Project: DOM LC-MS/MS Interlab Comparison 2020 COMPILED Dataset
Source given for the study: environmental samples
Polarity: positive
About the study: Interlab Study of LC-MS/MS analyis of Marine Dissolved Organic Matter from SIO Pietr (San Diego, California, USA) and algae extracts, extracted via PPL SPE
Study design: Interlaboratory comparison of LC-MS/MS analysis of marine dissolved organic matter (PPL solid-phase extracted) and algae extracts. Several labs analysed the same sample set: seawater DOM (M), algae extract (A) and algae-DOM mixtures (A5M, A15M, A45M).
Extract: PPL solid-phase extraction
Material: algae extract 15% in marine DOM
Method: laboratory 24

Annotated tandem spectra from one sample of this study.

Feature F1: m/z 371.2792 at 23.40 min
81.070:9[C6H9+] 91.057:15 95.086:19[C7H11+] 109.101:26[C8H13+] 121.101:15[C9H13+] 133.101:9[C10H13+] 135.117:16[C10H15+] 216.020:25 243.211:8[C18H27+] 261.223:7 271.206:12[C19H27O+] 279.233:14[C18H31O2+] 285.009:9 289.216:50[C19H29O2+] 293.248:19[C19H33O2+] 307.227:100[C19H31O3+] 339.253:18[C20H35O4+] 355.070:15
Likely formula C21H38O5 ([M+H]+, ion C21H39O5+). Estimated probability 0.94.

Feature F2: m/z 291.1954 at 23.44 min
70.028:3 72.002:3 81.070:4 93.070:6[C7H9+] 99.970:4 109.101:4[C8H13+] 121.101:8[C9H13+] 124.900:3 135.117:6[C10H15+] 161.133:5[C12H17+] 175.149:4 249.185:100[C16H25O2+] 259.169:4[C17H23O2+] 291.195:87[C18H27O3+ precursor]
The ion is C18H27O3+. Estimated probability 0.94.

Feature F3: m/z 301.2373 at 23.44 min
95.086:31[C7H11+] 109.101:46[C8H13+] 121.101:22[C9H13+] 123.117:45[C9H15+] 125.096:18[C8H13O+] 135.117:26[C10H15+] 139.112:18[C9H15O+] 149.096:15[C10H13O+] 177.164:21 191.180:53[C14H23+] 201.164:21[C15H21+] 209.190:23[C14H25O+] 219.175:33[C15H23O+] 237.185:14[C15H25O2+] 241.217:27[C15H29O2+] 251.201:72[C16H27O2+] 255.158:26 287.222:100[C16H31O4+]
Likely formula C17H32O4 ([M+H]+, ion C17H33O4+). Estimated probability 0.96.

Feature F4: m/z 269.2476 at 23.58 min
69.070:35[C5H9+] 81.070:34[C6H9+] 83.086:40[C6H11+] 93.070:19[C7H9+] 95.086:36[C7H11+] 97.101:32[C7H13+] 107.086:28[C8H11+] 109.101:24[C8H13+] 121.101:48[C9H13+] 123.117:23[C9H15+] 125.096:22[C8H13O+] 135.117:47[C10H15+] 137.133:20[C10H17+] 149.133:37 163.148:31 219.211:100[C16H27+] 237.221:75[C16H29O+] 269.248:25[C17H33O2+ precursor]
The ion is C17H33O2+. Estimated probability 1.00.
Ranked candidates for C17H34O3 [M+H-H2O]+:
methyl 7-hydroxyhexadecanoate, CCCCCCCCCC(O)CCCCCC(=O)OC, p=0.07
methyl 10-hydroxyhexadecanoate, CCCCCCC(O)CCCCCCCCC(=O)OC, p=0.07
methyl 8-hydroxyhexadecanoate, CCCCCCCCC(O)CCCCCCC(=O)OC, p=0.06
methyl 6-hydroxyhexadecanoate, CCCCCCCCCCC(O)CCCCC(=O)OC, p=0.05
methyl 9-hydroxyhexadecanoate, CCCCCCCC(O)CCCCCCCC(=O)OC, p=0.03
not listed, p=0.72

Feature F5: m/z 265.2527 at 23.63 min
57.070:5[C4H9+] 67.054:8[C5H7+] 69.070:12[C5H9+] 81.070:15[C6H9+] 83.086:15[C6H11+] 93.070:4[C7H9+] 95.086:18[C7H11+] 97.101:13[C7H13+] 107.086:5[C8H11+] 109.101:14[C8H13+] 111.117:7[C8H15+] 121.101:19[C9H13+] 123.117:6[C9H15+] 135.117:16[C10H15+] 149.133:8[C11H17+] 151.148:4[C11H19+] 247.242:23[C18H31+] 265.253:100[C18H33O+ precursor]
The ion is C18H33O+. Estimated probability 1.00.

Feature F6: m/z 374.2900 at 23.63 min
95.086:6[C7H11+] 111.044:5[C6H7O2+] 132.089:3 135.117:4 145.121:3 149.941:3 151.148:3 237.221:14[C16H29O+] 247.206:4 265.217:16[C17H29O2+] 269.266:3 275.201:8[C18H27O2+] 293.211:37[C18H29O3+] 307.227:3 311.222:100[C18H31O4+] 317.230:3 325.237:23[C19H33O4+] 342.182:3
The ion is C20H40NO5+. Estimated probability 1.00.

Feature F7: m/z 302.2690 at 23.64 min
69.070:6[C5H9+] 81.070:11[C6H9+] 83.086:8[C6H11+] 95.086:18[C7H11+] 97.101:6[C7H13+] 107.085:5[C8H11+] 109.101:12[C8H13+] 111.117:6[C8H15+] 123.117:9[C9H15+] 135.117:14[C10H15+] 137.133:6[C10H17+] 207.211:11[C15H27+] 216.774:17 217.196:11[C16H25+] 235.205:15[C16H27O+] 253.216:13[C16H29O2+] 271.227:100[C16H31O3+] 285.242:11[C17H33O3+]
The ion is C17H36NO3+. Estimated probability 1.00.

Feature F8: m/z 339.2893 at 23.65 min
57.034:3[C3H5O+] 57.070:3[C4H9+] 67.054:5[C5H7+] 69.070:10[C5H9+] 81.070:10[C6H9+] 83.086:13[C6H11+] 93.070:4[C7H9+] 95.086:14[C7H11+] 97.101:10[C7H13+] 109.101:9[C8H13+] 111.117:5[C8H15+] 121.101:7[C9H13+] 123.117:4[C9H15+] 135.117:8[C10H15+] 149.133:5[C11H17+] 247.243:4[C18H31+] 265.253:11[C18H33O+] 339.290:100[C21H39O3+ precursor]
The ion is C21H39O3+. Estimated probability 1.00.
